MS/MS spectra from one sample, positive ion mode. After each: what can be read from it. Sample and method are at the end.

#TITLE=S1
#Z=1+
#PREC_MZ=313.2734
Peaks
57.034  8 (C3H5O+)
57.071  28 (C4H9+)
67.055  4 (C5H7+)
69.070  6 (C5H9+)
71.086  25 (C5H11+)
81.070  11 (C6H9+)
83.086  11 (C6H11+)
85.102  16 (C6H13+)
95.086  16 (C7H11+)
97.101  6 (C7H13+)
109.101  9 (C8H13+)
123.117  5 (C9H15+ loss of C10H22O3)
257.247  7 (C16H33O2+ loss of C3H4O)
313.274  100 (C19H37O3+ (precursor))
Result: Ion formula C19H37O3+; adduct and structure open. Likely class: Glycerolipids. Confidence 1.00. Retention time: 22.6 min.

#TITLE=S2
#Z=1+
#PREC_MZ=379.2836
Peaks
69.070  10 (C5H9+)
95.086  7 (C7H11+)
97.065  8 (C6H9O+)
107.086  9 (C8H11+)
121.101  6 (C9H13+)
135.117  8 (C10H15+)
301.253  8 (C21H33O+ loss of C2H6O3)
319.263  27 (C21H35O2+ loss of C2H4O2)
329.247  20 (C22H33O2+ loss of CH6O2)
347.258  46 (C22H35O3+ loss of CH4O)
348.261  7
351.289  26 (C22H39O3+ loss of CO)
361.276  15 (C23H37O3+ loss of H2O)
379.284  100 (C23H39O4+ (precursor))
Result: Tentative composition C23H39O4+. Confidence 0.70. Retention time: 22.5 min.

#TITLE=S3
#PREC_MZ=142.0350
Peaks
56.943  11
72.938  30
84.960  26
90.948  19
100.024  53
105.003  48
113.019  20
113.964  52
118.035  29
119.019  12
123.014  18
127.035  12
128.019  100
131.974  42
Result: Not annotated. Retention time: 22.8 min.

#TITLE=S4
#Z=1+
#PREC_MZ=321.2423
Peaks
57.071  3 (C4H9+)
71.086  5 (C5H11+)
81.070  3 (C6H9+)
95.086  7 (C7H11+)
109.101  2 (C8H13+)
123.081  4 (C8H11O+ loss of C12H22O2)
179.143  32 (C12H19O+ loss of C8H14O2)
180.146  2
211.206  4 (C14H27O+ loss of C6H6O2)
265.180  6 (C16H25O3+ loss of C4H8)
285.243  7
286.246  4
303.231  5 (C20H31O2+ loss of H2O)
321.242  100 (C20H33O3+ (precursor))
Result: Ion formula C20H33O3+; adduct and structure open. Confidence 1.00. Retention time: 22.4 min.

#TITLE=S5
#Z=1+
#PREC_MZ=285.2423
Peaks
57.034  9 (C3H5O+)
57.070  27 (C4H9+)
67.055  5 (C5H7+)
69.070  7 (C5H9+)
71.086  26 (C5H11+)
81.070  11 (C6H9+)
83.086  6 (C6H11+)
85.102  18 (C6H13+)
95.086  16 (C7H11+ loss of C10H22O3)
109.101  10 (C8H13+ loss of C9H20O3)
123.117  6 (C9H15+ loss of C8H18O3)
211.205  7 (C14H27O+ loss of C3H6O2)
229.216  7 (C14H29O2+ loss of C3H4O)
285.242  100 (C17H33O3+ (precursor))
Result: Ion formula C17H33O3+; adduct and structure open. Likely class: Glycerolipids. Confidence 1.00. Retention time: 22.3 min.

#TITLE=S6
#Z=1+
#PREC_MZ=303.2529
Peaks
57.071  84 (C4H9+)
65.040  17
69.070  22 (C5H9+)
71.086  80 (C5H11+)
81.070  38 (C6H9+)
83.086  18 (C6H11+)
85.102  48 (C6H13+)
95.086  68 (C7H11+)
97.101  20 (C7H13+)
109.101  38 (C8H13+ loss of C9H22O4)
111.117  29 (C8H15+ loss of C9H20O4)
123.117  22 (C9H15+ loss of C8H20O4)
211.206  57 (C14H27O+ loss of C3H8O3)
285.242  100 (C17H33O3+ loss of H2O)
Result: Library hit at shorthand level: MG 14:0 | C17H34O4 | [M+H]+. Class: monoacylglycerol. Retention time: 22.3 min.

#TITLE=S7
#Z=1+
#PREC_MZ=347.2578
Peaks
71.086  100 (C5H11+)
81.070  30 (C6H9+)
91.055  36 (C7H7+)
93.070  24 (C7H9+)
95.086  26 (C7H11+)
99.081  90 (C6H11O+)
117.070  33 (C9H9+)
119.085  31 (C9H11+)
129.070  29 (C10H9+)
131.086  39 (C10H11+)
151.112  46 (C10H15O+ loss of C12H20O2)
171.117  27 (C13H15+ loss of C9H20O3)
231.175  62 (C16H23O+ loss of C6H12O2)
347.258  96 (C22H35O3+ (precursor))
Result: Ion formula C22H35O3+; adduct and structure open. Confidence 1.00. Retention time: 22.2 min.

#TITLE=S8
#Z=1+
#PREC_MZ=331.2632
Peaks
57.071  51 (C4H9+)
67.055  24 (C5H7+)
69.070  19 (C5H9+)
71.086  45 (C5H11+)
81.070  35 (C6H9+)
83.086  26 (C6H11+)
85.102  36 (C6H13+)
91.055  20 (C7H7+)
95.086  52 (C7H11+)
105.070  17 (C8H9+)
109.101  27 (C8H13+)
239.237  23 (C16H31O+ loss of C6H4O)
313.275  50
331.262  100 (C22H35O2+ (precursor))
Result: Ion formula C22H35O2+; adduct and structure open. Confidence 0.99. Retention time: 22.2 min.

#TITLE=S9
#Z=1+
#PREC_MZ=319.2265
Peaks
57.070  12 (C4H9+)
71.086  14 (C5H11+)
79.055  10 (C6H7+)
81.070  12 (C6H9+)
85.101  10 (C6H13+)
95.086  32 (C7H11+)
105.070  17 (C8H9+)
109.101  11 (C8H13+)
123.080  100 (C8H11O+ loss of C12H20O2)
151.075  61 (C9H11O2+ loss of C11H20O)
153.091  13 (C9H13O2+ loss of C11H18O)
211.205  37 (C14H27O+ loss of C6H4O2)
285.242  69
319.227  42 (C20H31O3+ (precursor))
Result: Ion formula C20H31O3+; adduct and structure open. Confidence 0.99. Retention time: 22.4 min.

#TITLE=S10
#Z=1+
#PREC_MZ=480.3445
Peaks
57.070  1
60.081  3
69.071  2
81.070  1
83.086  1
86.097  7 (C5H12N+)
89.060  1
97.101  2
104.107  100 (C5H14NO+)
105.111  3
125.000  3
184.073  11 (C5H15NO4P+)
339.290  8 (C21H39O3+ loss of C3H12NO3P)
480.345  29 (C24H51NO6P+ (precursor))
Result: C24H51NO6P+; most likely C24H50NO6P as [M+H]+. No structure assigned. Likely class: Glycerophospholipids. Confidence 0.98. Retention time: 22.7 min.

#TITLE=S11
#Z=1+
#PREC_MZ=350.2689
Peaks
57.071  20 (C4H9+)
69.070  22 (C5H9+)
83.086  11 (C6H11+)
95.086  10 (C7H11+)
149.132  25 (C11H17+)
151.097  11
179.143  11 (C12H19O+ loss of C9H17NO2)
191.106  16 (C12H15O2+ loss of C9H21NO)
219.210  10 (C16H27+ loss of C5H9NO3)
245.154  11
249.185  67 (C16H25O2+ loss of C5H11NO)
315.232  100 (C21H31O2+ loss of H2O + NH3)
316.236  18
333.242  31 (C21H33O3+ loss of NH3)
Result: Ion formula C21H36NO3+; adduct and structure open. Confidence 1.00. Retention time: 22.5 min.

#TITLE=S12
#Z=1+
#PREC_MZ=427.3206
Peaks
55.055  14 (C4H7+)
57.071  17 (C4H9+)
69.070  28 (C5H9+)
81.070  17 (C6H9+)
83.086  19 (C6H11+)
95.086  24 (C7H11+)
97.102  20 (C7H13+)
109.101  16 (C8H13+)
123.117  15 (C9H15+)
133.101  14 (C10H13+)
145.101  18 (C11H13+)
391.299  33 (C28H39O+ loss of 2 H2O)
409.309  74 (C28H41O2+ loss of H2O)
427.321  100 (C28H43O3+ (precursor))
Result: Ion formula C28H43O3+; adduct and structure open. Confidence 0.99. Retention time: 22.8 min.

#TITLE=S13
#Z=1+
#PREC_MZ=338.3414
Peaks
57.070  23 (C4H9+)
69.070  24 (C5H9+)
71.086  17 (C5H11+)
81.070  19 (C6H9+)
83.086  37 (C6H11+)
95.086  25 (C7H11+)
97.101  33 (C7H13+)
109.101  18 (C8H13+)
111.117  20 (C8H15+)
121.101  14 (C9H13+)
135.117  17 (C10H15+)
303.305  23 (C22H39+ loss of H2O + NH3)
321.316  28 (C22H41O+ loss of NH3)
338.342  100 (C22H44NO+ (precursor))
Result: Ion formula C22H44NO+; adduct and structure open. Likely class: Fatty Acyls. Confidence 1.00. Retention time: 22.8 min.

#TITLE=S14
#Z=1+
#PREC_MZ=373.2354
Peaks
57.070  2
73.047  3
91.058  9
161.029  4
162.031  4
163.027  6
285.008  2
287.007  3
341.209  100 (C20H30NaO3+ loss of CH4O)
342.212  13
357.067  5
362.281  3
363.279  2
373.233  19 (C21H34NaO4+ (precursor))
Result: C21H34NaO4+; most likely C21H34O4 as [M+Na]+. No structure assigned. Confidence 0.96. Retention time: 22.1 min.

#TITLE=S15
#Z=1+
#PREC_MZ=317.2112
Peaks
55.019  5 (C3H3O+)
79.055  5 (C6H7+)
93.070  7 (C7H9+)
95.086  6 (C7H11+)
105.070  6 (C8H9+)
106.086  5
107.050  10 (C7H7O+)
121.065  100 (C8H9O+ loss of C12H20O2)
122.069  6
149.060  44 (C9H9O2+ loss of C11H20O)
151.075  5 (C9H11O2+ loss of C11H18O)
167.070  15 (C9H11O3+ loss of C11H18)
177.091  5 (C11H13O2+ loss of C9H16O)
317.210  59 (C20H29O3+ (precursor))
Result: Ion formula C20H29O3+; adduct and structure open. Confidence 0.99. Retention time: 22.1 min.

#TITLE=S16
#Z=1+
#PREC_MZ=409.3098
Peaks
69.070  21 (C5H9+)
81.070  17 (C6H9+)
83.086  19 (C6H11+)
95.086  23 (C7H11+)
97.102  18 (C7H13+)
109.101  23 (C8H13+)
121.101  17 (C9H13+)
145.101  17 (C11H13+)
255.174  15 (C18H23O+ loss of C10H18O)
283.169  15 (C19H23O2+ loss of C9H18)
363.305  29 (C27H39+ loss of CH2O2)
381.315  55 (C27H41O+ loss of CO)
391.300  38 (C28H39O+ loss of H2O)
409.309  100 (C28H41O2+ (precursor))
Result: Ion formula C28H41O2+; adduct and structure open. Confidence 0.92. Retention time: 22.5 min.

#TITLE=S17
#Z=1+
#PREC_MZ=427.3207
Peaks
57.070  11 (C4H9+)
69.070  14 (C5H9+)
81.070  14 (C6H9+)
83.086  13 (C6H11+)
95.086  14 (C7H11+)
97.101  11 (C7H13+)
109.101  11 (C8H13+)
189.091  19 (C12H13O2+)
283.168  10
303.230  13
381.315  13 (C27H41O+ loss of CH2O2)
391.297  19
409.310  43 (C28H41O2+ loss of H2O)
427.320  100 (C28H43O3+ (precursor))
Result: Ion formula C28H43O3+; adduct and structure open. Confidence 0.99. Retention time: 22.6 min.

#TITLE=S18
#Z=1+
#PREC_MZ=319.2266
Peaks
79.055  8 (C6H7+)
93.070  6 (C7H9+)
95.086  17 (C7H11+)
105.070  15 (C8H9+)
107.086  5 (C8H11+)
123.080  100 (C8H11O+ loss of C12H20O2)
124.084  6
135.080  5 (C9H11O+ loss of C11H20O2)
149.132  5 (C11H17+ loss of C9H14O3)
151.075  60 (C9H11O2+ loss of C11H20O)
153.091  13 (C9H13O2+ loss of C11H18O)
217.122  5 (C14H17O2+ loss of C6H14O)
301.216  9 (C20H29O2+ loss of H2O)
319.227  12 (C20H31O3+ (precursor))
Result: Ion formula C20H31O3+; adduct and structure open. Confidence 0.99. Retention time: 22.2 min.

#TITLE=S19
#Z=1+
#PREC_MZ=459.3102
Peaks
81.070  9 (C6H9+)
95.086  17 (C7H11+)
97.102  6 (C7H13+)
109.101  15 (C8H13+)
123.117  10 (C9H15+)
127.075  8 (C7H11O2+)
149.133  9 (C11H17+)
163.148  13 (C12H19+)
191.107  6 (C12H15O2+)
219.211  6 (C16H27+)
231.138  7 (C15H19O2+)
315.232  100 (C21H31O2+ loss of C7H12O3)
316.235  11
333.242  8 (C21H33O3+ loss of C7H10O2)
Result: Ion formula C28H43O5+; adduct and structure open. Likely class: Prenol lipids. Confidence 0.99. Retention time: 22.3 min.

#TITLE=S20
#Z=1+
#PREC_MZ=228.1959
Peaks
55.055  17 (C4H7+ loss of C9H19NO2)
67.055  26 (C5H7+ loss of C8H19NO2)
69.070  21 (C5H9+ loss of C8H17NO2)
81.070  37 (C6H9+ loss of C7H17NO2)
83.086  56 (C6H11+ loss of C7H15NO2)
95.086  100 (C7H11+ loss of C6H15NO2)
97.102  36 (C7H13+ loss of C6H13NO2)
109.101  74 (C8H13+ loss of C5H13NO2)
111.080  20 (C7H11O+ loss of C6H15NO)
119.085  21 (C9H11+ loss of C4H15NO2)
133.101  35 (C10H13+ loss of C3H13NO2)
175.148  94 (C13H19+ loss of 2 H2O + NH3)
193.159  53 (C13H21O+ loss of H2O + NH3)
228.196  28 (C13H26NO2+ (precursor))
Result: Ion formula C13H26NO2+; adduct and structure open. Likely class: Fatty Acyls. Confidence 1.00. Retention time: 22.5 min.

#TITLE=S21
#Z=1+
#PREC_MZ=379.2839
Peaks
69.070  13 (C5H9+)
81.070  6 (C6H9+)
85.065  5 (C5H9O+)
101.096  13 (C6H13O+)
107.086  5 (C8H11+)
165.128  5 (C11H17O+)
177.127  11 (C12H17O+)
209.154  12 (C13H21O2+ loss of C10H18O2)
232.075  5
250.086  8
347.258  100 (C22H35O3+ loss of CH4O)
348.261  14
361.274  8 (C23H37O3+ loss of H2O)
379.284  35 (C23H39O4+ (precursor))
Result: Ion formula C23H39O4+; adduct and structure open. Confidence 0.96. Retention time: 22.2 min.

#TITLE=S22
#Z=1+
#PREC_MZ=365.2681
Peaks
69.070  7 (C5H9+)
95.086  7 (C7H11+)
97.065  6 (C6H9O+)
107.086  10 (C8H11+)
121.101  6 (C9H13+)
263.201  6 (C17H27O2+ loss of C5H10O2)
305.247  10 (C20H33O2+ loss of C2H4O2)
315.232  6 (C21H31O2+ loss of CH6O2)
329.248  11 (C22H33O2+ loss of 2 H2O)
333.243  17 (C21H33O3+ loss of CH4O)
337.275  13 (C21H37O3+ loss of CO)
347.257  27 (C22H35O3+ loss of H2O)
348.262  5
365.269  100 (C22H37O4+ (precursor))
Result: Ion formula C22H37O4+; adduct and structure open. Confidence 0.98. Retention time: 22.1 min.

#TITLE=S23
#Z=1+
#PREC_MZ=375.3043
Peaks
57.071  4 (C4H9+)
69.070  18 (C5H9+)
83.086  6 (C6H11+)
95.086  2 (C7H11+)
157.102  3 (C12H13+)
195.117  2 (C15H15+ loss of C13H24)
209.132  3 (C16H17+ loss of C12H22)
211.148  2 (C16H19+ loss of C12H20)
223.148  5 (C17H19+ loss of C11H20)
235.148  2 (C18H19+ loss of C10H20)
249.164  17 (C19H21+ loss of C9H18)
250.170  10
251.179  13 (C19H23+ loss of C9H16)
375.304  100 (C28H39+ (precursor))
Result: Ion formula C28H39+; adduct and structure open. Confidence 1.00. Retention time: 22.7 min.

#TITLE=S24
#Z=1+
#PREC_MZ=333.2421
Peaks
57.071  29 (C4H9+)
69.070  88 (C5H9+)
83.086  37 (C6H11+)
93.070  16 (C7H9+)
95.086  23 (C7H11+)
107.086  22 (C8H11+)
121.101  15 (C9H13+)
125.133  31 (C9H17+)
149.133  100 (C11H17+ loss of C10H16O3)
191.107  46 (C12H15O2+ loss of C9H18O)
219.211  32 (C16H27+ loss of C5H6O3)
245.154  25 (C16H21O2+ loss of C5H12O)
315.232  93 (C21H31O2+ loss of H2O)
316.235  17
Result: Ion formula C21H33O3+; adduct and structure open. Likely class: Prenol lipids. Confidence 1.00. Retention time: 22.4 min.

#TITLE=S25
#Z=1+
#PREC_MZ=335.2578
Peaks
56.965  4
57.070  3 (C4H9+)
66.938  4
107.086  3 (C8H11+)
116.986  4
121.101  3 (C9H13+)
123.080  3 (C8H11O+)
134.996  6
179.143  21 (C12H19O+ loss of C9H16O2)
279.195  12 (C17H27O3+ loss of C4H8)
317.195  6
317.247  4 (C21H33O2+ loss of H2O)
318.199  5
335.258  100 (C21H35O3+ (precursor))
Result: Ion formula C21H35O3+; adduct and structure open. Confidence 0.94. Retention time: 22.7 min.

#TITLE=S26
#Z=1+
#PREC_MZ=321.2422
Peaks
69.070  1 (C5H9+)
81.070  1 (C6H9+)
95.086  2 (C7H11+)
121.101  2 (C9H13+)
123.080  5 (C8H11O+ loss of C12H22O2)
137.096  1 (C9H13O+ loss of C11H20O2)
139.112  2 (C9H15O+ loss of C11H18O2)
179.143  6 (C12H19O+ loss of C8H14O2)
261.221  1 (C18H29O+ loss of C2H4O2)
265.180  16 (C16H25O3+ loss of C4H8)
266.184  2
303.232  4 (C20H31O2+ loss of H2O)
304.235  1
321.242  100 (C20H33O3+ (precursor))
Result: Ion formula C20H33O3+; adduct and structure open. Confidence 1.00. Retention time: 22.5 min.

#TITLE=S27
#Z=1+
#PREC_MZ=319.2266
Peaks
79.055  7 (C6H7+)
93.070  6 (C7H9+)
95.086  17 (C7H11+)
105.070  14 (C8H9+)
107.086  5 (C8H11+)
123.080  100 (C8H11O+ loss of C12H20O2)
124.084  6
133.065  4 (C9H9O+ loss of C11H22O2)
135.080  5 (C9H11O+ loss of C11H20O2)
149.132  5 (C11H17+ loss of C9H14O3)
151.075  58 (C9H11O2+ loss of C11H20O)
153.091  14 (C9H13O2+ loss of C11H18O)
301.216  7 (C20H29O2+ loss of H2O)
319.227  10 (C20H31O3+ (precursor))
Result: Ion formula C20H31O3+; adduct and structure open. Confidence 0.99. Retention time: 22.3 min.

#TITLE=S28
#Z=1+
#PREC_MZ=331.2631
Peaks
57.071  100 (C4H9+)
67.055  31 (C5H7+)
69.070  31 (C5H9+)
71.086  89 (C5H11+)
81.070  51 (C6H9+)
83.086  55 (C6H11+)
85.102  59 (C6H13+)
95.086  83 (C7H11+)
97.102  28 (C7H13+)
109.101  46 (C8H13+)
123.117  22 (C9H15+)
239.237  42 (C16H31O+ loss of C6H4O)
313.274  99
331.263  87 (C22H35O2+ (precursor))
Result: Ion formula C22H35O2+; adduct and structure open. Confidence 0.99. Retention time: 22.4 min.

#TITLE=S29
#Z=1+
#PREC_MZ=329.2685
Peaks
69.070  33 (C5H9+)
81.070  43 (C6H9+)
83.086  45 (C6H11+)
95.086  44 (C7H11+)
97.101  39 (C7H13+)
109.101  27 (C8H13+)
121.101  73 (C9H13+)
123.117  26 (C9H15+)
135.117  64 (C10H15+ loss of C9H22O4)
137.132  25 (C10H17+ loss of C9H20O4)
149.133  32 (C11H17+ loss of C8H20O4)
219.211  88 (C16H27+ loss of C3H10O4)
237.221  100 (C16H29O+ loss of C3H8O3)
311.258  65 (C19H35O3+ loss of H2O)
Result: Ion formula C19H37O4+; adduct and structure open. Confidence 1.00. Retention time: 22.1 min.

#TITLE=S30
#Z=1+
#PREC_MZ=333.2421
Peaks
69.070  20 (C5H9+)
81.070  32 (C6H9+)
95.086  63 (C7H11+)
97.102  21 (C7H13+)
107.086  24 (C8H11+)
109.101  57 (C8H13+)
123.117  36 (C9H15+)
135.117  18 (C10H15+ loss of C11H18O3)
149.133  30 (C11H17+ loss of C10H16O3)
163.148  38 (C12H19+ loss of C9H14O3)
191.106  19 (C12H15O2+ loss of C9H18O)
231.138  22 (C15H19O2+ loss of C6H14O)
315.232  100 (C21H31O2+ loss of H2O)
333.243  27 (C21H33O3+ (precursor))
Result: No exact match. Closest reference: FA 20:3 ([M+H-H2O]+ 289.2526), shifted by +43.9898 (+CO2). Ion formula C21H33O3+. Suggests a carboxyl group added. The link is tentative. Retention time: 22.1 min.

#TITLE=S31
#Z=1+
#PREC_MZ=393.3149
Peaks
69.070  10 (C5H9+)
83.086  9 (C6H11+)
95.086  11 (C7H11+)
157.101  16 (C12H13+)
195.117  9 (C15H15+ loss of C13H26O)
209.133  11 (C16H17+ loss of C12H24O)
211.148  8 (C16H19+ loss of C12H22O)
221.132  12 (C17H17+ loss of C11H24O)
223.148  16 (C17H19+ loss of C11H22O)
249.163  13 (C19H21+ loss of C9H20O)
251.180  9 (C19H23+ loss of C9H18O)
375.305  100 (C28H39+ loss of H2O)
376.308  19
393.313  16 (C28H41O+ (precursor))
Result: Tentative composition C28H41O+. Confidence 0.78. Retention time: 22.5 min.

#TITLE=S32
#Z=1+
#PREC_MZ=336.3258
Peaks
57.070  32 (C4H9+)
67.055  42 (C5H7+)
69.070  49 (C5H9+)
81.070  89 (C6H9+)
83.086  64 (C6H11+)
95.086  97 (C7H11+)
97.101  58 (C7H13+)
109.101  73 (C8H13+)
121.101  35 (C9H13+)
123.117  43 (C9H15+)
135.117  32 (C10H15+)
301.289  58 (C22H37+ loss of H2O + NH3)
319.299  100 (C22H39O+ loss of NH3)
336.326  59 (C22H42NO+ (precursor))
Result: C22H42NO+; most likely C22H41NO as [M+H]+. No structure assigned. Confidence 0.93. Retention time: 22.5 min.

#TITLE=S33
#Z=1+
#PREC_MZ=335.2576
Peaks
71.086  2 (C5H11+)
81.070  1
95.086  6 (C7H11+)
99.081  2 (C6H11O+)
109.101  2 (C8H13+)
123.080  2
123.117  1
179.143  45 (C12H19O+ loss of C9H16O2)
180.146  4
193.159  1
279.194  2
317.247  8 (C21H33O2+ loss of H2O)
318.252  1
335.258  100 (C21H35O3+ (precursor))
Result: Ion formula C21H35O3+; adduct and structure open. Confidence 1.00. Retention time: 22.8 min.

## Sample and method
Organism: Pavona decussata
MS platform: ThermoTM Q-ExactiveTM mass spectrometer
Study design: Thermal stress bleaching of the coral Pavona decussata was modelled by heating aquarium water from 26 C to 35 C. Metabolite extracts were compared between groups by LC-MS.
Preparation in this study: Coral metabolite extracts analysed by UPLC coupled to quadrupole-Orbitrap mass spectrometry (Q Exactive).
This injection: material: coral
Dataset: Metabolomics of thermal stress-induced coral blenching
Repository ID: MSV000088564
